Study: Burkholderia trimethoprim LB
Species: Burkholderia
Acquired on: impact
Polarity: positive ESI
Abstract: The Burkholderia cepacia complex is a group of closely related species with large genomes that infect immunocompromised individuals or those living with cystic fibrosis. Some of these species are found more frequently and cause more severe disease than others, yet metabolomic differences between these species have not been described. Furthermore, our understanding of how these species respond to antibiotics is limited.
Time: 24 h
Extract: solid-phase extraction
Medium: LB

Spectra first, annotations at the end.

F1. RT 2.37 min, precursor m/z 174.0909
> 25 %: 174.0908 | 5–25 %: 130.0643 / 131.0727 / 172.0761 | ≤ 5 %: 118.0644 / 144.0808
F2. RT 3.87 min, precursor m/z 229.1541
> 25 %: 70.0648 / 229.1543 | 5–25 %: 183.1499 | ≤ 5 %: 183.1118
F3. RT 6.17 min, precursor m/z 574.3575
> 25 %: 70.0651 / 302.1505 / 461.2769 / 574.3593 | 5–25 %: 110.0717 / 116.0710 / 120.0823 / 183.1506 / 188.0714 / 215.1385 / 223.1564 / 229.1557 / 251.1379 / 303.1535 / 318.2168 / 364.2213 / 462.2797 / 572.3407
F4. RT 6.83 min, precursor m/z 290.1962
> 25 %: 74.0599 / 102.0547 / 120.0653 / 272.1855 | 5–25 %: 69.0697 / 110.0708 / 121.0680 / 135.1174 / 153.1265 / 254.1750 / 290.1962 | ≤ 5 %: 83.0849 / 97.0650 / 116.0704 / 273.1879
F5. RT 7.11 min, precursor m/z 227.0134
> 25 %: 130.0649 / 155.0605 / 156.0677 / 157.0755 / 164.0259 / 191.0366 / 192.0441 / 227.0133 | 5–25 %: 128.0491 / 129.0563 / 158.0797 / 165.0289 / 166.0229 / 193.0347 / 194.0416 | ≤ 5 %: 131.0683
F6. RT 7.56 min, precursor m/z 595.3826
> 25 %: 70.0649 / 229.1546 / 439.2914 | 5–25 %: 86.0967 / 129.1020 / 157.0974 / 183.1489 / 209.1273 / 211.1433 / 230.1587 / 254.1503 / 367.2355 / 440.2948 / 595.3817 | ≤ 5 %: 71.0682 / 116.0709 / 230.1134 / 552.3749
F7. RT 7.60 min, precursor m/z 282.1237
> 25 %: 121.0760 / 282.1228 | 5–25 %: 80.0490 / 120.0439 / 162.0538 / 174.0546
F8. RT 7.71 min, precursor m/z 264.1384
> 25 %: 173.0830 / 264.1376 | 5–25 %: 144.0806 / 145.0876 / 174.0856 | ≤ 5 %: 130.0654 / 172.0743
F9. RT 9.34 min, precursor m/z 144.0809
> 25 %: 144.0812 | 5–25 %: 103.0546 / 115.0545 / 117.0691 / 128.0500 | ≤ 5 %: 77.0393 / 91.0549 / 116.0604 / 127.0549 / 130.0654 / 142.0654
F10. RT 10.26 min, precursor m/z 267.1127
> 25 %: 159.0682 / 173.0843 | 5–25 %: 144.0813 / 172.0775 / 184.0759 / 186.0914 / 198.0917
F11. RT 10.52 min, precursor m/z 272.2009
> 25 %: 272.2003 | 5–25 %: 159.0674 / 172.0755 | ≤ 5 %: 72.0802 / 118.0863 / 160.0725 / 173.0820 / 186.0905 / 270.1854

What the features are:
F1 (174.0909): Ion C11H12NO+, likely [M+H]+ of C11H11NO; structure open.
F2 (229.1541): The ion is C11H21N2O3+. May be an in-source fragment.
F3 (574.3575): Main product ions: 215.1385 C10H19N2O3+, 70.0651 C4H8N+. Ion C28H49N5NaO6+, likely [M+Na]+ of C28H49N5O6; structure open.
Structure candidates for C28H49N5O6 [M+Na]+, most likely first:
CCC(C)C(N)C(=O)N1CCCC1C(=O)NC(C(=O)N1CCCC1C(=O)NC(C(=O)O)C(C)CC)C(C)CC (in silico): 0.09
CC(C)CC(N)C(=O)N1CCCC1C(=O)NC(CC(C)C)C(=O)N1CCCC1C(=O)NC(CC(C)C)C(=O)O: 0.05
none of these: 0.86
F4 (290.1962): Ion C14H28NO5+, likely [M+H]+ of C14H27NO5; structure open. Class: Carboxylic acids and derivatives.
Structure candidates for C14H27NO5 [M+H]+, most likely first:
3-hydroxydecanoyl homoserine, CCCCCCCC(O)CC(=O)NC(CCO)C(=O)O (in silico): 0.12
none of these: 0.88
F5 (227.0134): Main product ions: 191.0366 C10H8ClN2+, 164.0259 C9H7ClN+, 157.0755 C10H9N2+, 130.0649 C9H8N+. Ion C10H9Cl2N2+, likely [M+H]+ of C10H8Cl2N2; structure open.
Structure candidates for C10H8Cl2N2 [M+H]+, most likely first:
aminopyrrolnitrin, Nc1c(Cl)cccc1-c1c[nH]cc1Cl: 0.44
none of these: 0.56
F6 (595.3826): Peaks explained: 439.2914 C22H39N4O5+, 367.2355 C18H31N4O4+, 229.1546 C11H21N2O3+, 70.0649 C4H8N+. Ion C29H51N6O7+, likely [M+H]+ of C29H50N6O7; structure open.
F7 (282.1237): Ion C16H16N3O2+, likely [M+H]+ of C16H15N3O2; structure open.
F8 (264.1384): Best ion formula, uncertain: C18H18NO+.
Structure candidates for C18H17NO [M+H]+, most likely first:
3-methyl-2-(2-phenylethyl)-1H-quinolin-4-one, Cc1c(CCc2ccccc2)[nH]c2ccccc2c1=O: 0.30
none of these: 0.70
F9 (144.0809): C10H9N, [M+H]+: 2-Methylquinoline or an isomer (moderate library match). Cc1ccc2ccccc2n1
F10 (267.1127): Formula only (level 4): C16H14N2O2, [M+H]+.
F11 (272.2009): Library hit: 2-Nonylquinolin-4(1h)-One; C18H25NO; [M+H]+; CCCCCCCCCc1cc(=O)c2ccccc2[nH]1.
